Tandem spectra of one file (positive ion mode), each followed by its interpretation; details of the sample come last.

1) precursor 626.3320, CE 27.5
55.0550|13[C4H7+] 79.0549|10[C6H7+] 83.0497|11[C5H7O+] 91.0548|11[C7H7+] 107.0495|18[C7H7O+] 119.0493|10[C8H7O+] 121.0652|9[C8H9O+] 131.0495|11[C9H7O+]
135.0441|15[C8H7O2+] 137.0597|56[C8H9O2+] 149.0598|9[C9H9O2+] 161.0593|12[C10H9O2+] 163.0753|10[C10H11O2+] 167.0703|45[C9H11O3+] 205.1223|8[C13H17O2+] 341.1745|22[C21H25O4+]
381.2057|100[C24H29O4+] 399.2175|13[C24H31O5+]
Assignment: Composition C35H48NO9+; not identified further. (p = 0.93).

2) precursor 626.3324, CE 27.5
55.0551|10[C4H7+] 79.0549|18[C6H7+] 83.0498|14[C5H7O+] 91.0547|18[C7H7+] 105.0704|9[C8H9+] 107.0494|29[C7H7O+] 119.0493|19[C8H7O+] 121.0650|12[C8H9O+]
131.0492|11[C9H7O+] 135.0440|25[C8H7O2+] 137.0597|74[C8H9O2+] 149.0599|13[C9H9O2+] 161.0595|14[C10H9O2+] 167.0703|75[C9H11O3+] 205.1226|13[C13H17O2+] 341.1737|28
381.2057|100[C24H29O4+] 399.2155|13
Assignment: Composition C35H48NO9+; not identified further. (p = 0.93).

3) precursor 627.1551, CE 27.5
57.0344|3[C3H5O+] 69.0342|2[C4H5O+] 71.0498|19[C4H7O+] 72.0813|2 85.0290|26[C4H5O2+] 97.0289|3[C5H5O2+] 111.0080|3[C5H3O3+] 129.0547|4[C6H9O3+]
153.0180|10[C7H5O4+] 165.0184|3[C8H5O4+] 217.0498|3[C12H9O4+] 245.0448|4[C13H9O5+] 273.0391|4[C14H9O6+] 319.0445|100[C15H11O8+]
Assignment: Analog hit: a known compound | CC1OC(OCC2OC(Oc3c(-c4cccc(O)c4O)oc4cc(O)cc(O)c4c3=O)C(O)C(O)C2O)C(O)C(O)C1O | [M+H]+ | delta +15.9949 | +O. (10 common, 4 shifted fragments) Likely C27H30O17, observed as [M+H]+. Most simply an extra oxygen (hydroxylated or oxidized form), position undetermined.

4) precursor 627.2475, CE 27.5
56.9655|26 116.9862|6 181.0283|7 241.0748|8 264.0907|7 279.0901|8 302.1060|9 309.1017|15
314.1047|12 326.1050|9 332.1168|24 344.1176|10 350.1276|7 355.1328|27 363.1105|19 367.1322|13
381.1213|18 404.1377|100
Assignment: No confident match or formula.

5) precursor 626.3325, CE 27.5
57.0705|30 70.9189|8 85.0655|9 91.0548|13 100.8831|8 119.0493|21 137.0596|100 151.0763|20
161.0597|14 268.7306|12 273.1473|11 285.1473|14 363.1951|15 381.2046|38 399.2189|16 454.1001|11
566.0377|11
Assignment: No annotation.

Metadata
Organism listed for the study: Ginkgo biloba
MS platform: Q Exactive
Project: Reference metabolome of Ginkgo biloba, several tissues, redundant spectra removed
